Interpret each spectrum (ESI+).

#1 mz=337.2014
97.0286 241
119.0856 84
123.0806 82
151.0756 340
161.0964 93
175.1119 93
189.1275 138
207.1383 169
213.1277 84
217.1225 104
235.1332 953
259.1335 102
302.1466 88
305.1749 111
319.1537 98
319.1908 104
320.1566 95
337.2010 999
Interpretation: Composition C19H29O5+; not identified further. tR 7.8 min.
Assigned peaks: 337.2010 C19H29O5+ precursor | 319.1908 C19H27O4+ loss of H2O | 305.1749 C18H25O4+ loss of CH4O | 259.1335 C16H19O3+ loss of C3H10O2 | 235.1332 C14H19O3+ | 217.1225 C14H17O2+ | 207.1383 C13H19O2+ | 189.1275 C13H17O+ | 175.1119 C12H15O+ | 161.0964 C11H13O+ | 151.0756 C9H11O2+ | 123.0806 C8H11O+ | 119.0856 C9H11+ | 97.0286 C5H5O2+

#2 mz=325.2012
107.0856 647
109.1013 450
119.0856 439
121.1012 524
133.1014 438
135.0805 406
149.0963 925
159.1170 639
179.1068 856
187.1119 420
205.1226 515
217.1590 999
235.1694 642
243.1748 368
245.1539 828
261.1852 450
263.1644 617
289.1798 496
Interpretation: Composition C18H29O5+; not identified further. tR 7.9 min.
Assigned peaks: 289.1798 C18H25O3+ loss of 2 H2O | 263.1644 C16H23O3+ loss of C2H6O2 | 261.1852 C17H25O2+ loss of CH2O2 + H2O | 245.1539 C16H21O2+ loss of C2H8O3 | 243.1748 C17H23O+ loss of CH6O4 | 235.1694 C15H23O2+ loss of C3H6O3 | 217.1590 C15H21O+ | 205.1226 C13H17O2+ | 179.1068 C11H15O2+ | 159.1170 C12H15+ | 149.0963 C10H13O+ | 135.0805 C9H11O+ | 133.1014 C10H13+ | 121.1012 C9H13+ | 119.0856 C9H11+ | 109.1013 C8H13+ | 107.0856 C8H11+

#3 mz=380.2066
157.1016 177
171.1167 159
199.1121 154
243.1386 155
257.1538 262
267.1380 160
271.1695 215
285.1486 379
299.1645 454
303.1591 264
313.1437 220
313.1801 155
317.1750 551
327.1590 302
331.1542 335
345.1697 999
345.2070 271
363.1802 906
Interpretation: Ion C20H30NO6+, likely [M+NH4]+ of C20H26O6; structure open. tR 7.9 min.
Assigned peaks: 363.1802 C20H27O6+ loss of NH3 | 345.1697 C20H25O5+ loss of H2O + NH3 | 331.1542 C19H23O5+ loss of CH7NO | 327.1590 C20H23O4+ loss of 2 H2O + NH3 | 317.1750 C19H25O4+ loss of CH5NO2 | 313.1437 C19H21O4+ loss of CH9NO2 | 303.1591 C18H23O4+ loss of C2H7NO2 | 299.1645 C19H23O3+ loss of CH7NO3 | 285.1486 C18H21O3+ loss of C2H9NO3 | 271.1695 C18H23O2+ | 267.1380 C18H19O2+ | 257.1538 C17H21O2+ | 243.1386 C16H19O2+ | 199.1121 C14H15O+ | 171.1167 C13H15+ | 157.1016 C12H13+

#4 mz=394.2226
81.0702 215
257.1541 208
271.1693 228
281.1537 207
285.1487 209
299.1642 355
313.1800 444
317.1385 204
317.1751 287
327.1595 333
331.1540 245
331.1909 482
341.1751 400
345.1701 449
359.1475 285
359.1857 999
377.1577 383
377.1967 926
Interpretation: Composition C21H32NO6+; not identified further. tR 8.0 min.
Assigned peaks: 377.1967 C21H29O6+ loss of NH3 | 359.1857 C21H27O5+ loss of H2O + NH3 | 345.1701 C20H25O5+ loss of CH7NO | 341.1751 C21H25O4+ loss of 2 H2O + NH3 | 331.1909 C20H27O4+ loss of CH5NO2 | 331.1540 C19H23O5+ loss of C2H9NO | 327.1595 C20H23O4+ loss of CH9NO2 | 317.1751 C19H25O4+ loss of C2H7NO2 | 317.1385 C18H21O5+ loss of C3H11NO | 313.1800 C20H25O3+ loss of CH7NO3 | 299.1642 C19H23O3+ loss of C2H9NO3 | 285.1487 C18H21O3+ | 281.1537 C19H21O2+ | 271.1693 C18H23O2+ | 257.1541 C17H21O2+ | 81.0702 C6H9+

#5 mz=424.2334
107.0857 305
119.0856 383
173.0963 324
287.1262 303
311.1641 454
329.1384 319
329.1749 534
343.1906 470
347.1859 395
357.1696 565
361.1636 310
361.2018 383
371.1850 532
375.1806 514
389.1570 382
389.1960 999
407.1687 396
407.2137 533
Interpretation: Ion C22H34NO7+, likely [M+NH4]+ of C22H30O7; structure open. tR 7.9 min.
Assigned peaks: 389.1960 C22H29O6+ loss of H2O + NH3 | 375.1806 C21H27O6+ loss of CH7NO | 371.1850 C22H27O5+ loss of 2 H2O + NH3 | 361.2018 C21H29O5+ loss of CH5NO2 | 357.1696 C21H25O5+ loss of CH9NO2 | 347.1859 C20H27O5+ loss of C2H7NO2 | 343.1906 C21H27O4+ loss of CH7NO3 | 329.1749 C20H25O4+ loss of C2H9NO3 | 329.1384 C19H21O5+ loss of C3H13NO2 | 311.1641 C20H23O3+ | 173.0963 C12H13O+ | 119.0856 C9H11+ | 107.0857 C8H11+

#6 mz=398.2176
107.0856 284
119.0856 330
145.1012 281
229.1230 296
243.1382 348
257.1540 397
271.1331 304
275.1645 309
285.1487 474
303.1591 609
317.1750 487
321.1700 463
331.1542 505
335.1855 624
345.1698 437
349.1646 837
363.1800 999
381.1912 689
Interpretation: Ion C20H32NO7+, likely [M+NH4]+ of C20H28O7; structure open. tR 8.0 min.
Assigned peaks: 381.1912 C20H29O7+ loss of NH3 | 363.1800 C20H27O6+ loss of H2O + NH3 | 349.1646 C19H25O6+ loss of CH7NO | 345.1698 C20H25O5+ loss of 2 H2O + NH3 | 335.1855 C19H27O5+ loss of CH5NO2 | 331.1542 C19H23O5+ loss of CH9NO2 | 321.1700 C18H25O5+ loss of C2H7NO2 | 317.1750 C19H25O4+ loss of CH7NO3 | 303.1591 C18H23O4+ loss of C2H9NO3 | 285.1487 C18H21O3+ | 275.1645 C17H23O3+ | 271.1331 C17H19O3+ | 257.1540 C17H21O2+ | 145.1012 C11H13+ | 119.0856 C9H11+ | 107.0856 C8H11+

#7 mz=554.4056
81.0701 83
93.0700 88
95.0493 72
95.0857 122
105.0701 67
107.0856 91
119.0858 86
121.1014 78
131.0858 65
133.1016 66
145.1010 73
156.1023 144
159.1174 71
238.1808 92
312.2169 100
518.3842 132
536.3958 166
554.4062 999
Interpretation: Level 4: C31H55NO7 | [M+H]+. tR 7.8 min.
Assigned peaks: 554.4062 C31H56NO7+ precursor | 536.3958 C31H54NO6+ loss of H2O | 518.3842 C31H52NO5+ loss of 2 H2O | 312.2169 C17H30NO4+ | 238.1808 C14H24NO2+ | 159.1174 C12H15+ | 156.1023 C8H14NO2+ | 145.1010 C11H13+ | 133.1016 C10H13+ | 131.0858 C10H11+ | 121.1014 C9H13+ | 119.0858 C9H11+ | 107.0856 C8H11+ | 105.0701 C8H9+ | 95.0857 C7H11+ | 95.0493 C6H7O+ | 93.0700 C7H9+ | 81.0701 C6H9+

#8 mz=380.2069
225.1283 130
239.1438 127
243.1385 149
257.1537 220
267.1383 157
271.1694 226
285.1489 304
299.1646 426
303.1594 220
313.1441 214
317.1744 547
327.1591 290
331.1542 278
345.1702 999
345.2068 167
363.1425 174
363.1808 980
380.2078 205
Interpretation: Ion C20H30NO6+, likely [M+NH4]+ of C20H26O6; structure open. tR 7.8 min.
Assigned peaks: 380.2078 C20H30NO6+ precursor | 363.1808 C20H27O6+ loss of NH3 | 345.1702 C20H25O5+ loss of H2O + NH3 | 331.1542 C19H23O5+ loss of CH7NO | 327.1591 C20H23O4+ loss of 2 H2O + NH3 | 317.1744 C19H25O4+ loss of CH5NO2 | 313.1441 C19H21O4+ loss of CH9NO2 | 303.1594 C18H23O4+ loss of C2H7NO2 | 299.1646 C19H23O3+ loss of CH7NO3 | 285.1489 C18H21O3+ loss of C2H9NO3 | 271.1694 C18H23O2+ | 267.1383 C18H19O2+ | 257.1537 C17H21O2+ | 243.1385 C16H19O2+ | 239.1438 C17H19O+

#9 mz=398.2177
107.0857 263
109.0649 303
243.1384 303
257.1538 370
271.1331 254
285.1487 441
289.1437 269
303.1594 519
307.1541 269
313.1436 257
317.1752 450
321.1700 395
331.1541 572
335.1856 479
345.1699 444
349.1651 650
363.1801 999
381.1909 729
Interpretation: Ion C20H32NO7+, likely [M+NH4]+ of C20H28O7; structure open. tR 7.7 min.
Assigned peaks: 381.1909 C20H29O7+ loss of NH3 | 363.1801 C20H27O6+ loss of H2O + NH3 | 349.1651 C19H25O6+ loss of CH7NO | 345.1699 C20H25O5+ loss of 2 H2O + NH3 | 335.1856 C19H27O5+ loss of CH5NO2 | 331.1541 C19H23O5+ loss of CH9NO2 | 321.1700 C18H25O5+ loss of C2H7NO2 | 317.1752 C19H25O4+ loss of CH7NO3 | 313.1436 C19H21O4+ loss of CH11NO3 | 307.1541 C17H23O5+ loss of C3H9NO2 | 303.1594 C18H23O4+ loss of C2H9NO3 | 289.1437 C17H21O4+ | 285.1487 C18H21O3+ | 271.1331 C17H19O3+ | 257.1538 C17H21O2+ | 109.0649 C7H9O+ | 107.0857 C8H11+

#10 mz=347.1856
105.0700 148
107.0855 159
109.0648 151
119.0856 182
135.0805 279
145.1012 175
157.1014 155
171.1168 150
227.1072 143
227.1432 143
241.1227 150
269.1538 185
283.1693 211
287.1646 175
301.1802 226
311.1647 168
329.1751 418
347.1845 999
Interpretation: Composition C20H27O5+; not identified further. tR 7.8 min.
Assigned peaks: 347.1845 C20H27O5+ precursor | 329.1751 C20H25O4+ loss of H2O | 311.1647 C20H23O3+ loss of 2 H2O | 301.1802 C19H25O3+ loss of CH2O2 | 287.1646 C18H23O3+ loss of C2H4O2 | 283.1693 C19H23O2+ loss of CH2O2 + H2O | 269.1538 C18H21O2+ loss of C2H6O3 | 241.1227 C16H17O2+ | 227.1432 C16H19O+ | 227.1072 C15H15O2+ | 171.1168 C13H15+ | 157.1014 C12H13+ | 145.1012 C11H13+ | 135.0805 C9H11O+ | 119.0856 C9H11+ | 109.0648 C7H9O+ | 107.0855 C8H11+ | 105.0700 C8H9+

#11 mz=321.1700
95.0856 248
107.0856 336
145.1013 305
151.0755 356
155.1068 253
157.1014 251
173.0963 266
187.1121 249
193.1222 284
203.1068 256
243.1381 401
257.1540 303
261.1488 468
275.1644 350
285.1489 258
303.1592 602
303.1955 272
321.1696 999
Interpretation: Composition C18H25O5+; not identified further. tR 7.9 min.
Assigned peaks: 321.1696 C18H25O5+ precursor | 303.1592 C18H23O4+ loss of H2O | 285.1489 C18H21O3+ loss of 2 H2O | 275.1644 C17H23O3+ loss of CH2O2 | 261.1488 C16H21O3+ loss of C2H4O2 | 257.1540 C17H21O2+ loss of CH2O2 + H2O | 243.1381 C16H19O2+ loss of C2H6O3 | 203.1068 C13H15O2+ | 193.1222 C12H17O2+ | 187.1121 C13H15O+ | 173.0963 C12H13O+ | 157.1014 C12H13+ | 155.1068 C9H15O2+ | 151.0755 C9H11O2+ | 145.1013 C11H13+ | 107.0856 C8H11+ | 95.0856 C7H11+

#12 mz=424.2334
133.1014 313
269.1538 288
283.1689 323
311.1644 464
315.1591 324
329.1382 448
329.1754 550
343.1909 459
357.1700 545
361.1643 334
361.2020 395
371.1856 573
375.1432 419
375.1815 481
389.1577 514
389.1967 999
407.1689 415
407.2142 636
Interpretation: Ion C22H34NO7+, likely [M+NH4]+ of C22H30O7; structure open. tR 7.8 min.
Assigned peaks: 389.1967 C22H29O6+ loss of H2O + NH3 | 375.1815 C21H27O6+ loss of CH7NO | 371.1856 C22H27O5+ loss of 2 H2O + NH3 | 361.2020 C21H29O5+ loss of CH5NO2 | 361.1643 C20H25O6+ loss of C2H9NO | 357.1700 C21H25O5+ loss of CH9NO2 | 343.1909 C21H27O4+ loss of CH7NO3 | 329.1754 C20H25O4+ loss of C2H9NO3 | 329.1382 C19H21O5+ loss of C3H13NO2 | 315.1591 C19H23O4+ | 311.1644 C20H23O3+ | 283.1689 C19H23O2+ | 133.1014 C10H13+

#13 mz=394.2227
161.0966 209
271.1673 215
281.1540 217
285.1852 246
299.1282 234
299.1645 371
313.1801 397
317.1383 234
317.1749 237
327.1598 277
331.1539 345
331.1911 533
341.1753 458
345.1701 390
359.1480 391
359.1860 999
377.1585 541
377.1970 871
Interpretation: Ion C21H32NO6+, likely [M+NH4]+ of C21H28O6; structure open. tR 7.8 min.
Assigned peaks: 377.1970 C21H29O6+ loss of NH3 | 359.1860 C21H27O5+ loss of H2O + NH3 | 345.1701 C20H25O5+ loss of CH7NO | 341.1753 C21H25O4+ loss of 2 H2O + NH3 | 331.1911 C20H27O4+ loss of CH5NO2 | 331.1539 C19H23O5+ loss of C2H9NO | 327.1598 C20H23O4+ loss of CH9NO2 | 317.1749 C19H25O4+ loss of C2H7NO2 | 317.1383 C18H21O5+ loss of C3H11NO | 313.1801 C20H25O3+ loss of CH7NO3 | 299.1645 C19H23O3+ loss of C2H9NO3 | 299.1282 C18H19O4+ loss of C3H13NO2 | 285.1852 C19H25O2+ | 281.1540 C19H21O2+ | 161.0966 C11H13O+

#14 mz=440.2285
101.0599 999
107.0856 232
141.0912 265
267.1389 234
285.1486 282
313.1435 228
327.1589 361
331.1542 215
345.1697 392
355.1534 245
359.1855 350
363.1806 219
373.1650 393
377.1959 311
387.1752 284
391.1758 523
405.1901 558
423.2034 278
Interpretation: Composition C22H34NO8+; not identified further. tR 7.9 min.
Assigned peaks: 405.1901 C22H29O7+ loss of H2O + NH3 | 391.1758 C21H27O7+ loss of CH7NO | 377.1959 C21H29O6+ loss of CH5NO2 | 373.1650 C21H25O6+ loss of CH9NO2 | 363.1806 C20H27O6+ loss of C2H7NO2 | 359.1855 C21H27O5+ loss of CH7NO3 | 355.1534 C21H23O5+ loss of CH11NO3 | 345.1697 C20H25O5+ loss of C2H9NO3 | 331.1542 C19H23O5+ | 327.1589 C20H23O4+ | 313.1435 C19H21O4+ | 141.0912 C8H13O2+ | 107.0856 C8H11+ | 101.0599 C5H9O2+

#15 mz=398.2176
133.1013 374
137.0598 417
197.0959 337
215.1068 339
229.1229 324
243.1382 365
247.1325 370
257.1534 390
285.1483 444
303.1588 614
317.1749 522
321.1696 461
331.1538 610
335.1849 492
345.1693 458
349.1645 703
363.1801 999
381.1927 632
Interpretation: Ion C20H32NO7+, likely [M+NH4]+ of C20H28O7; structure open. tR 7.8 min.
Assigned peaks: 363.1801 C20H27O6+ loss of H2O + NH3 | 349.1645 C19H25O6+ loss of CH7NO | 345.1693 C20H25O5+ loss of 2 H2O + NH3 | 335.1849 C19H27O5+ loss of CH5NO2 | 331.1538 C19H23O5+ loss of CH9NO2 | 321.1696 C18H25O5+ loss of C2H7NO2 | 317.1749 C19H25O4+ loss of CH7NO3 | 303.1588 C18H23O4+ loss of C2H9NO3 | 285.1483 C18H21O3+ | 257.1534 C17H21O2+ | 247.1325 C15H19O3+ | 215.1068 C14H15O2+ | 197.0959 C14H13O+ | 137.0598 C8H9O2+ | 133.1013 C10H13+

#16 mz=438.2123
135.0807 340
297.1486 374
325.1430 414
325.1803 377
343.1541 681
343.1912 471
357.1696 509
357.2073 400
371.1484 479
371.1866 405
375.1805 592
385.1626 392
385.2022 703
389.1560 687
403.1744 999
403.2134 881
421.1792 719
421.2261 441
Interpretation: Ion C22H32NO8+, likely [M+NH4]+ of C22H28O8; structure open. tR 7.7 min.
Assigned peaks: 403.1744 C22H27O7+ loss of H2O + NH3 | 375.1805 C21H27O6+ loss of CH5NO2 | 371.1484 C21H23O6+ loss of CH9NO2 | 357.1696 C21H25O5+ loss of CH7NO3 | 343.1912 C21H27O4+ loss of CH5NO4 | 343.1541 C20H23O5+ loss of C2H9NO3 | 325.1803 C21H25O3+ | 325.1430 C20H21O4+ | 297.1486 C19H21O3+ | 135.0807 C9H11O+

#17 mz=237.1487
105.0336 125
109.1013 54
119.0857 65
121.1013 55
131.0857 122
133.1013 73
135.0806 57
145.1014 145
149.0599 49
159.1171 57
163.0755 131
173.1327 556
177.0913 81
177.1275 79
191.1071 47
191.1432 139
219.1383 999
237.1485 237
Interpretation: Ion C14H21O3+, likely [M+H]+ of C14H20O3; structure open. tR 7.7 min.
Assigned peaks: 237.1485 C14H21O3+ precursor | 219.1383 C14H19O2+ loss of H2O | 191.1432 C13H19O+ loss of CH2O2 | 191.1071 C12H15O2+ loss of C2H6O | 177.1275 C12H17O+ loss of C2H4O2 | 177.0913 C11H13O2+ loss of C3H8O | 173.1327 C13H17+ loss of CH2O2 + H2O | 163.0755 C10H11O2+ loss of C4H10O | 159.1171 C12H15+ loss of C2H6O3 | 149.0599 C9H9O2+ loss of C5H12O | 145.1014 C11H13+ loss of C3H8O3 | 135.0806 C9H11O+ | 133.1013 C10H13+ | 131.0857 C10H11+ | 121.1013 C9H13+ | 119.0857 C9H11+ | 109.1013 C8H13+ | 105.0336 C7H5O+

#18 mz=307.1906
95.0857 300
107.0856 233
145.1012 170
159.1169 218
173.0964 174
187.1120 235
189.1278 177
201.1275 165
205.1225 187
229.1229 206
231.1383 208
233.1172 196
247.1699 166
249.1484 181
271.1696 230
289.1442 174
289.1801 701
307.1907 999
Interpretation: Composition C18H27O4+; not identified further. tR 7.8 min.
Assigned peaks: 307.1907 C18H27O4+ precursor | 289.1801 C18H25O3+ loss of H2O | 271.1696 C18H23O2+ loss of 2 H2O | 249.1484 C15H21O3+ loss of C3H6O | 247.1699 C16H23O2+ loss of C2H4O2 | 233.1172 C14H17O3+ loss of C4H10O | 231.1383 C15H19O2+ loss of C3H8O2 | 229.1229 C15H17O2+ loss of C3H10O2 | 205.1225 C13H17O2+ | 201.1275 C14H17O+ | 189.1278 C13H17O+ | 187.1120 C13H15O+ | 173.0964 C12H13O+ | 159.1169 C12H15+ | 145.1012 C11H13+ | 107.0856 C8H11+ | 95.0857 C7H11+

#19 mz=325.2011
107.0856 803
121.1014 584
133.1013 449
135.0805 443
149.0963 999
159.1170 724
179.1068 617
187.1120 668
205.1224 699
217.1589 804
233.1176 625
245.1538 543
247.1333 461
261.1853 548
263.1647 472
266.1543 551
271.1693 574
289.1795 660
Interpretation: Composition C18H29O5+; not identified further. tR 7.8 min.
Assigned peaks: 289.1795 C18H25O3+ loss of 2 H2O | 271.1693 C18H23O2+ loss of 3 H2O | 263.1647 C16H23O3+ loss of C2H6O2 | 261.1853 C17H25O2+ loss of CH2O2 + H2O | 247.1333 C15H19O3+ loss of C3H10O2 | 245.1538 C16H21O2+ loss of C2H8O3 | 217.1589 C15H21O+ | 205.1224 C13H17O2+ | 179.1068 C11H15O2+ | 159.1170 C12H15+ | 149.0963 C10H13O+ | 135.0805 C9H11O+ | 133.1013 C10H13+ | 121.1014 C9H13+ | 107.0856 C8H11+

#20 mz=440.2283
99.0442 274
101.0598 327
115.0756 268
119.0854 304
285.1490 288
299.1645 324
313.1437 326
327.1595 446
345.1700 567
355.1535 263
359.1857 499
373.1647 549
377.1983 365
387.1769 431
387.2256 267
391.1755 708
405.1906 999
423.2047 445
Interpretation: Composition C22H34NO8+; not identified further. tR 7.8 min.
Assigned peaks: 405.1906 C22H29O7+ loss of H2O + NH3 | 391.1755 C21H27O7+ loss of CH7NO | 387.2256 C19H33NO7+• | 373.1647 C21H25O6+ loss of CH9NO2 | 359.1857 C21H27O5+ loss of CH7NO3 | 355.1535 C21H23O5+ loss of CH11NO3 | 345.1700 C20H25O5+ loss of C2H9NO3 | 327.1595 C20H23O4+ | 313.1437 C19H21O4+ | 299.1645 C19H23O3+ | 119.0854 C9H11+ | 115.0756 C6H11O2+ | 101.0598 C5H9O2+ | 99.0442 C5H7O2+

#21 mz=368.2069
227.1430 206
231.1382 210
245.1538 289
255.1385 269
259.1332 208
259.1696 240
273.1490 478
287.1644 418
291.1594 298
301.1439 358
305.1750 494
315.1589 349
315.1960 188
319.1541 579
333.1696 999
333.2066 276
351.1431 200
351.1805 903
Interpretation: Ion C19H30NO6+, likely [M+NH4]+ of C19H26O6; structure open. tR 7.9 min.
Assigned peaks: 351.1805 C19H27O6+ loss of NH3 | 333.1696 C19H25O5+ loss of H2O + NH3 | 319.1541 C18H23O5+ loss of CH7NO | 315.1589 C19H23O4+ loss of 2 H2O + NH3 | 305.1750 C18H25O4+ loss of CH5NO2 | 301.1439 C18H21O4+ loss of CH9NO2 | 291.1594 C17H23O4+ loss of C2H7NO2 | 287.1644 C18H23O3+ loss of CH7NO3 | 273.1490 C17H21O3+ loss of C2H9NO3 | 259.1696 C17H23O2+ | 259.1332 C16H19O3+ | 255.1385 C17H19O2+ | 245.1538 C16H21O2+ | 231.1382 C15H19O2+ | 227.1430 C16H19O+

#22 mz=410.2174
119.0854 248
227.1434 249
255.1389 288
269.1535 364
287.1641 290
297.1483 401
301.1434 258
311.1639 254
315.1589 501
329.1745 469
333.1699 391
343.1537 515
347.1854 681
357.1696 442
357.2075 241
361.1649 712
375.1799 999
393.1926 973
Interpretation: Ion C21H32NO7+, likely [M+NH4]+ of C21H28O7; structure open. tR 7.9 min.
Assigned peaks: 375.1799 C21H27O6+ loss of H2O + NH3 | 361.1649 C20H25O6+ loss of CH7NO | 357.1696 C21H25O5+ loss of 2 H2O + NH3 | 347.1854 C20H27O5+ loss of CH5NO2 | 343.1537 C20H23O5+ loss of CH9NO2 | 333.1699 C19H25O5+ loss of C2H7NO2 | 329.1745 C20H25O4+ loss of CH7NO3 | 315.1589 C19H23O4+ loss of C2H9NO3 | 311.1639 C20H23O3+ loss of CH9NO4 | 301.1434 C18H21O4+ | 297.1483 C19H21O3+ | 287.1641 C18H23O3+ | 269.1535 C18H21O2+ | 227.1434 C16H19O+ | 119.0854 C9H11+

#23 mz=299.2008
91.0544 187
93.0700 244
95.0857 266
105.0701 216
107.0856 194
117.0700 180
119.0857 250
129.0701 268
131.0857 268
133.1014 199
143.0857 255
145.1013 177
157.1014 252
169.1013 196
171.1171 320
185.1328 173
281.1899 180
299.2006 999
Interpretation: Composition C20H27O2+; not identified further. tR 8.0 min.
Assigned peaks: 299.2006 C20H27O2+ precursor | 281.1899 C20H25O+ loss of H2O | 185.1328 C14H17+ | 171.1171 C13H15+ | 169.1013 C13H13+ | 157.1014 C12H13+ | 145.1013 C11H13+ | 143.0857 C11H11+ | 133.1014 C10H13+ | 131.0857 C10H11+ | 129.0701 C10H9+ | 119.0857 C9H11+ | 117.0700 C9H9+ | 107.0856 C8H11+ | 105.0701 C8H9+ | 95.0857 C7H11+ | 93.0700 C7H9+ | 91.0544 C7H7+

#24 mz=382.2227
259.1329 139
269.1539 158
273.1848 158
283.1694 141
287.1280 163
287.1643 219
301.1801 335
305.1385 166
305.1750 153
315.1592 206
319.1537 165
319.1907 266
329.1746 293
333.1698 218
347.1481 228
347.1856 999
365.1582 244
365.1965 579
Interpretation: Ion C20H32NO6+, likely [M+NH4]+ of C20H28O6; structure open. tR 8.0 min.
Assigned peaks: 365.1965 C20H29O6+ loss of NH3 | 347.1856 C20H27O5+ loss of H2O + NH3 | 333.1698 C19H25O5+ loss of CH7NO | 329.1746 C20H25O4+ loss of 2 H2O + NH3 | 319.1907 C19H27O4+ loss of CH5NO2 | 319.1537 C18H23O5+ loss of C2H9NO | 315.1592 C19H23O4+ loss of CH9NO2 | 305.1750 C18H25O4+ loss of C2H7NO2 | 305.1385 C17H21O5+ loss of C3H11NO | 301.1801 C19H25O3+ loss of CH7NO3 | 287.1643 C18H23O3+ loss of C2H9NO3 | 287.1280 C17H19O4+ loss of C3H13NO2 | 283.1694 C19H23O2+ loss of CH9NO4 | 273.1848 C18H25O2+ | 269.1539 C18H21O2+

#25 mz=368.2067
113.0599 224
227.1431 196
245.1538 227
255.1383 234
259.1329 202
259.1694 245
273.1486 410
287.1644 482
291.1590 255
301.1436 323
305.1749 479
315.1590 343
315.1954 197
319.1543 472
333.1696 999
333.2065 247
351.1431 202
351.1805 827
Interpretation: Ion C19H30NO6+, likely [M+NH4]+ of C19H26O6; structure open. tR 7.8 min.
Assigned peaks: 351.1805 C19H27O6+ loss of NH3 | 333.1696 C19H25O5+ loss of H2O + NH3 | 319.1543 C18H23O5+ loss of CH7NO | 315.1590 C19H23O4+ loss of 2 H2O + NH3 | 305.1749 C18H25O4+ loss of CH5NO2 | 301.1436 C18H21O4+ loss of CH9NO2 | 291.1590 C17H23O4+ loss of C2H7NO2 | 287.1644 C18H23O3+ loss of CH7NO3 | 273.1486 C17H21O3+ loss of C2H9NO3 | 259.1694 C17H23O2+ | 259.1329 C16H19O3+ | 255.1383 C17H19O2+ | 245.1538 C16H21O2+ | 227.1431 C16H19O+ | 113.0599 C6H9O2+

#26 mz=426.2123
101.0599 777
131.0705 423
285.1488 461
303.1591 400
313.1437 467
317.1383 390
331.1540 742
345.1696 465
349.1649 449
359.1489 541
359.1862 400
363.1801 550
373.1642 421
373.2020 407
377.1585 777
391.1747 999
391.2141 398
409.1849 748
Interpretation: Ion C21H32NO8+, likely [M+NH4]+ of C21H28O8; structure open. tR 7.7 min.
Assigned peaks: 409.1849 C21H29O8+ loss of NH3 | 391.1747 C21H27O7+ loss of H2O + NH3 | 373.1642 C21H25O6+ loss of 2 H2O + NH3 | 363.1801 C20H27O6+ loss of CH5NO2 | 359.1489 C20H23O6+ loss of CH9NO2 | 349.1649 C19H25O6+ loss of C2H7NO2 | 345.1696 C20H25O5+ loss of CH7NO3 | 331.1540 C19H23O5+ loss of C2H9NO3 | 317.1383 C18H21O5+ | 313.1437 C19H21O4+ | 303.1591 C18H23O4+ | 285.1488 C18H21O3+ | 131.0705 C6H11O3+ | 101.0599 C5H9O2+

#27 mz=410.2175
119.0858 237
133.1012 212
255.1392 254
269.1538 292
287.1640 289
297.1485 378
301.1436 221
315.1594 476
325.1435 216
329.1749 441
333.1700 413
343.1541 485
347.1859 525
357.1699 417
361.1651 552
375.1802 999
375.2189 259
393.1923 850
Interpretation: Ion C21H32NO7+, likely [M+NH4]+ of C21H28O7; structure open. tR 7.8 min.
Assigned peaks: 393.1923 C21H29O7+ loss of NH3 | 375.1802 C21H27O6+ loss of H2O + NH3 | 361.1651 C20H25O6+ loss of CH7NO | 357.1699 C21H25O5+ loss of 2 H2O + NH3 | 347.1859 C20H27O5+ loss of CH5NO2 | 343.1541 C20H23O5+ loss of CH9NO2 | 333.1700 C19H25O5+ loss of C2H7NO2 | 329.1749 C20H25O4+ loss of CH7NO3 | 325.1435 C20H21O4+ loss of CH11NO3 | 315.1594 C19H23O4+ loss of C2H9NO3 | 301.1436 C18H21O4+ | 297.1485 C19H21O3+ | 287.1640 C18H23O3+ | 269.1538 C18H21O2+ | 133.1012 C10H13+ | 119.0858 C9H11+

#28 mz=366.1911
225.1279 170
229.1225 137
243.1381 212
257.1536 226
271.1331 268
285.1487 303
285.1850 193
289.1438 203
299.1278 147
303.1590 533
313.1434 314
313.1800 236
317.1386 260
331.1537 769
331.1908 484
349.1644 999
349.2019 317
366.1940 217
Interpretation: Ion C19H28NO6+, likely [M+NH4]+ of C19H24O6; structure open. tR 7.7 min.
Assigned peaks: 366.1940 C19H28NO6+ precursor | 349.1644 C19H25O6+ loss of NH3 | 331.1537 C19H23O5+ loss of H2O + NH3 | 317.1386 C18H21O5+ loss of CH7NO | 313.1434 C19H21O4+ loss of 2 H2O + NH3 | 303.1590 C18H23O4+ loss of CH5NO2 | 299.1278 C18H19O4+ loss of CH9NO2 | 289.1438 C17H21O4+ loss of C2H7NO2 | 285.1487 C18H21O3+ loss of CH7NO3 | 271.1331 C17H19O3+ loss of C2H9NO3 | 257.1536 C17H21O2+ | 243.1381 C16H19O2+ | 229.1225 C15H17O2+ | 225.1279 C16H17O+

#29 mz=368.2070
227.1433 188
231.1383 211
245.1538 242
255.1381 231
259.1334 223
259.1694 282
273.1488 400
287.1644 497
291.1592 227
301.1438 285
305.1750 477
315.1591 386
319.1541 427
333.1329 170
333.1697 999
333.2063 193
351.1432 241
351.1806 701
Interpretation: Ion C19H30NO6+, likely [M+NH4]+ of C19H26O6; structure open. tR 7.7 min.
Assigned peaks: 351.1806 C19H27O6+ loss of NH3 | 333.1697 C19H25O5+ loss of H2O + NH3 | 319.1541 C18H23O5+ loss of CH7NO | 315.1591 C19H23O4+ loss of 2 H2O + NH3 | 305.1750 C18H25O4+ loss of CH5NO2 | 301.1438 C18H21O4+ loss of CH9NO2 | 291.1592 C17H23O4+ loss of C2H7NO2 | 287.1644 C18H23O3+ loss of CH7NO3 | 273.1488 C17H21O3+ loss of C2H9NO3 | 259.1694 C17H23O2+ | 259.1334 C16H19O3+ | 255.1381 C17H19O2+ | 245.1538 C16H21O2+ | 231.1383 C15H19O2+ | 227.1433 C16H19O+

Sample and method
Source given for the study: Ocean Environmental Samples
MS platform: Q Exactive
Study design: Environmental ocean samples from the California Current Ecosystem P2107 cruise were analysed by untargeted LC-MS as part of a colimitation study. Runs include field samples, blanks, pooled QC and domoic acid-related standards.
Method: Q Exactive
Project: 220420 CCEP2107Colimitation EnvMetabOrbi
